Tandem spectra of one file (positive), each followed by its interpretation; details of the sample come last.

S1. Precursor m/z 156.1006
82.065: 4 [C5H8N+ loss of C3H6O2]
83.049: 3 [C5H7O+ loss of C3H7NO]
83.085: 2
84.044: 4 [C4H6NO+ loss of C4H8O]
84.080: 3 [C5H10N+ loss of C3H4O2]
85.064: 2
86.059: 4 [C4H8NO+ loss of C4H6O]
86.096: 48 [C5H12N+ loss of C3H2O2]
93.069: 5 [C7H9+ loss of CH5NO2]
95.085: 5 [C7H11+ loss of CH3NO2]
96.044: 5 [C5H6NO+ loss of C3H8O]
96.080: 7 [C6H10N+ loss of C2H4O2]
97.064: 4 [C6H9O+ loss of C2H5NO]
98.059: 6 [C5H8NO+ loss of C3H6O]
99.091: 1
100.039: 2 [C4H6NO2+ loss of C4H8]
100.075: 4 [C5H10NO+ loss of C3H4O]
110.059: 4 [C6H8NO+ loss of C2H6O]
110.070: 3
110.095: 14 [C7H12N+ loss of CH2O2]
111.080: 6 [C7H11O+ loss of CH3NO]
112.075: 4 [C6H10NO+ loss of C2H4O]
113.106: 2
114.054: 6 [C5H8NO2+ loss of C3H6]
114.090: 6 [C6H12NO+ loss of C2H2O]
114.110: 6
120.080: 2
124.075: 4 [C7H10NO+ loss of CH4O]
128.080: 2
128.106: 15 [C7H14NO+ loss of CO]
128.117: 2
138.000: 6
138.053: 3
138.090: 50 [C8H12NO+ loss of H2O]
139.074: 8 [C8H11O2+ loss of NH3]
156.101: 100 [C8H14NO2+ (precursor)]
C8H14NO2+; most likely C8H13NO2 as [M+H]+. No structure assigned. Observed at 1.2 min.

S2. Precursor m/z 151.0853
79.054: 1
80.049: 2 [C5H6N+ loss of C3H5NO]
82.065: 32 [C5H8N+ loss of C3H3NO]
92.049: 1
94.028: 1
94.064: 4 [C6H8N+ loss of C2H3NO]
95.060: 2 [C5H7N2+ loss of C3H4O]
96.043: 1
106.064: 4 [C7H8N+ loss of CH3NO]
107.085: 1
108.080: 6 [C7H10N+ loss of HNCO]
109.075: 3 [C6H9N2+ loss of C2H2O]
110.059: 8 [C6H8NO+ loss of C2H3N]
123.054: 1
123.080: 1
123.091: 5 [C7H11N2+ loss of CO]
124.075: 2 [C7H10NO+ loss of HCN]
128.018: 1
133.075: 2 [C8H9N2+ loss of H2O]
134.059: 6 [C8H8NO+ loss of NH3]
134.095: 7
151.085: 100 [C8H11N2O+ (precursor)]
Ion formula C8H11N2O+; adduct and structure open. Observed at 1.2 min.

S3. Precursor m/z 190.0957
120.080: 100 [C8H10N+ loss of C2H2N2O]
162.101: 12 [C9H12N3+ loss of CO]
190.096: 69 [C10H12N3O+ (precursor)]
C10H12N3O+; most likely C10H11N3O as [M+H]+. No structure assigned. Observed at 1.3 min.
Chance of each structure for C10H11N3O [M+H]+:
- 2-amino-4-benzyl-1,4-dihydroimidazol-5-one, NC1=NC(Cc2ccccc2)C(=O)N1 (0.13)
- none of these (0.87)

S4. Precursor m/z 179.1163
84.044: 3
84.080: 3
94.028: 2
94.064: 3
105.069: 100 [C8H9+ loss of C2H6N2O]
108.044: 2
109.075: 2
110.096: 4 [C7H12N+ loss of C3H3NO]
120.080: 3
122.095: 88 [C8H12N+ loss of C2H3NO]
123.054: 3
133.075: 2
134.059: 5 [C8H8NO+ loss of C2H7N]
134.095: 3
137.070: 4
137.106: 3
150.090: 3
151.085: 10 [C8H11N2O+ loss of C2H4]
151.122: 4
161.068: 16
161.106: 6 [C10H13N2+ loss of H2O]
162.054: 3
162.090: 5 [C10H12NO+ loss of NH3]
162.126: 4
179.116: 80 [C10H15N2O+ (precursor)]
Ion formula C10H15N2O+; adduct and structure open. Observed at 1.3 min.

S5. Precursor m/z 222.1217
82.065: 1
97.075: 1
98.059: 2 [C5H8NO+]
109.075: 2 [C6H9N2+]
111.091: 2 [C6H11N2+]
125.070: 34 [C6H9N2O+ loss of C5H7NO]
127.085: 1
139.085: 5 [C7H11N2O+ loss of C4H5NO]
151.085: 1
153.101: 1
163.085: 2 [C9H11N2O+ loss of C2H5NO]
163.122: 1
177.101: 5 [C10H13N2O+ loss of CH3NO]
177.137: 1
179.117: 1
180.111: 1
191.116: 1
194.128: 1
204.113: 2
205.095: 6 [C11H13N2O2+ loss of NH3]
205.131: 3
222.122: 100 [C11H16N3O2+ (precursor)]
Ion formula C11H16N3O2+; adduct and structure open. Observed at 1.3 min.

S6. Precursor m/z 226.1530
84.044: 10 [C4H6NO+]
84.080: 2
85.047: 5
86.096: 19 [C5H12N+]
87.099: 10
99.055: 4
100.075: 2
127.049: 6 [C5H7N2O2+ loss of C6H13N]
127.085: 100 [C6H11N2O+ loss of C5H9NO]
145.060: 6
151.122: 3
155.045: 2
155.080: 40 [C7H11N2O2+ loss of C4H9N]
169.132: 45 [C9H17N2O+ loss of C2H3NO]
181.096: 2
181.132: 2
198.130: 8
208.143: 12 [C11H18N3O+ loss of H2O]
209.126: 14 [C11H17N2O2+ loss of NH3]
226.152: 19 [C11H20N3O2+ (precursor)]
C11H20N3O2+; most likely C11H19N3O2 as [M+H]+. No structure assigned. Observed at 1.3 min.
Chance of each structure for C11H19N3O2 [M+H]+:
- NCC(=O)N1CCCC1C(=O)N1CCCC1 (in silico) (0.10)
- none of these (0.90)

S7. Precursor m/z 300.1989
86.096: 6
89.059: 100 [C4H9O2+ (piece *CCOCCO)]
100.075: 3
107.069: 3
116.070: 12
129.065: 2
129.101: 2
133.085: 63 [C6H13O3+ (piece *CCOCCOCCO)]
173.091: 10
177.111: 18
195.121: 4 [C8H19O5+ (piece *OCCOCCOCCOCCO)]
197.127: 7
239.147: 4
282.142: 9
283.172: 52 [C12H27O7+ loss of NH3]
Best structure, with high confidence: Hexaethylene glycol, OCCOCCOCCOCCOCCOCCO (C12H26O7, [M+NH4]+). Observed at 1.4 min.
Chance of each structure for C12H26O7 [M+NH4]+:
- Hexaethylene glycol, OCCOCCOCCOCCOCCOCCO (0.92)
- none of these (0.08)

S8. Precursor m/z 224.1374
83.060: 4
84.044: 2
84.080: 8 [C5H10N+]
86.096: 4
94.064: 2
95.059: 3
100.074: 2
107.059: 6 [C6H7N2+]
108.079: 2
112.086: 3
113.070: 2
114.090: 3
127.085: 7 [C6H11N2O+ loss of C5H7NO]
131.117: 3
139.085: 3
140.069: 8 [C7H10NO2+ loss of C4H8N2]
151.085: 3
151.122: 6 [C9H15N2+ loss of C2H3NO2]
153.101: 3
155.973: 4
157.096: 2
165.101: 11 [C9H13N2O+ loss of C2H5NO]
165.136: 3
179.080: 2
179.116: 27 [C10H15N2O+ loss of CH3NO]
179.152: 3
183.111: 3
193.096: 4
193.132: 4
196.143: 4
200.971: 2
206.115: 3
206.132: 4
207.111: 100 [C11H15N2O2+ loss of NH3]
207.146: 21
224.138: 54 [C11H18N3O2+ (precursor)]
C11H18N3O2+; most likely C11H17N3O2 as [M+H]+. No structure assigned. Observed at 1.6 min.

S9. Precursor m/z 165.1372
79.054: 2
80.049: 3
82.065: 8 [C5H8N+ loss of C5H9N]
93.069: 2
94.064: 3
95.059: 2
96.080: 4 [C6H10N+ loss of C4H7N]
98.059: 3
106.064: 7 [C7H8N+ loss of C3H9N]
108.043: 3
108.080: 3
109.075: 3
110.059: 3
120.080: 16 [C8H10N+ loss of C2H7N]
122.095: 22 [C8H12N+ loss of C2H5N]
123.054: 2
123.090: 3
124.074: 4
131.084: 5
134.059: 3
137.070: 3
137.106: 13 [C8H13N2+ loss of C2H4]
138.054: 3
138.090: 2
147.090: 2
148.075: 7
148.111: 100 [C10H14N+ loss of NH3]
165.137: 84 [C10H17N2+ (precursor)]
C10H17N2+; most likely C10H16N2 as [M+H]+. No structure assigned. Observed at 1.7 min.

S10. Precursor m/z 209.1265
82.065: 2 [C5H8N+]
84.080: 4 [C5H10N+]
94.064: 2 [C6H8N+]
98.059: 2 [C5H8NO+]
100.075: 2 [C5H10NO+]
107.060: 3 [C6H7N2+]
110.059: 6 [C6H8NO+ loss of C5H9NO]
112.075: 5 [C6H10NO+ loss of C5H7NO]
124.075: 3 [C7H10NO+ loss of C4H7NO]
125.070: 2 [C6H9N2O+ loss of C5H8O]
135.090: 2 [C8H11N2+ loss of C3H6O2]
136.074: 3 [C8H10NO+ loss of C3H7NO]
138.054: 3 [C7H8NO2+ loss of C4H9N]
138.090: 2 [C8H12NO+ loss of C3H5NO]
139.085: 2 [C7H11N2O+ loss of C4H6O]
149.069: 2 [C8H9N2O+ loss of C3H8O]
149.106: 9 [C9H13N2+ loss of C2H4O2]
150.090: 9 [C9H12NO+ loss of C2H5NO]
153.064: 2 [C7H9N2O2+ loss of C4H8]
153.101: 2 [C8H13N2O+ loss of C3H4O]
163.085: 7 [C9H11N2O+ loss of C2H6O]
163.122: 30 [C10H15N2+ loss of CH2O2]
164.069: 2 [C9H10NO2+ loss of C2H7N]
164.106: 5 [C10H14NO+ loss of CH3NO]
165.101: 2 [C9H13N2O+ loss of C2H4O]
167.116: 3 [C9H15N2O+ loss of C2H2O]
177.101: 3 [C10H13N2O+ loss of CH4O]
178.085: 2 [C10H12NO2+ loss of CH5N]
181.096: 3 [C9H13N2O2+ loss of C2H4]
181.132: 5 [C10H17N2O+ loss of CO]
191.080: 5
191.116: 33 [C11H15N2O+ loss of H2O]
191.152: 3
192.099: 6 [C11H14NO2+ loss of NH3]
192.136: 6
209.127: 100 [C11H17N2O2+ (precursor)]
Ion formula C11H17N2O2+; adduct and structure open. Observed at 1.7 min.

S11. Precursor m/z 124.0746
79.054: 11 [C6H7+ loss of CH3NO]
80.049: 1 [C5H6N+ loss of C2H4O]
81.014: 2
81.057: 3
81.069: 14 [C6H9+ loss of HNCO]
82.028: 1 [C4H4NO+ loss of C3H6]
82.065: 23 [C5H8N+ loss of C2H2O]
90.019: 1
94.064: 2 [C6H8N+ loss of CH2O]
95.048: 1
96.044: 5 [C5H6NO+ loss of C2H4]
96.051: 1
96.080: 21 [C6H10N+ loss of CO]
106.064: 9 [C7H8N+ loss of H2O]
107.048: 2 [C7H7O+ loss of NH3]
109.052: 2
112.038: 1
124.075: 100 [C7H10NO+ (precursor)]
Ion formula C7H10NO+; adduct and structure open. Observed at 1.8 min.

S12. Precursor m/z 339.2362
84.080: 4
86.059: 2
86.096: 8 [C5H12N+]
115.086: 3
129.101: 100 [C6H13N2O+]
183.147: 44 [C10H19N2O+]
211.142: 13 [C11H19N2O2+]
242.184: 5 [C12H24N3O2+ loss of C5H7NO]
252.168: 9 [C13H22N3O2+ loss of C4H9NO]
268.164: 2
339.237: 13 [C17H31N4O3+ (precursor)]
Best formula C17H30N4O3 as [M+H]+; not identified further. Observed at 1.8 min.

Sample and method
Organism or sample type: Homo sapiens
Acquired on: Q Exactive
Clinical group: no disease reported
Material: tooth powder
Extract: methanol-water (1:1)
Method: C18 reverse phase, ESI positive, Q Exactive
Dataset: phase2 1000 teeth
Keywords: Teeth, Stains
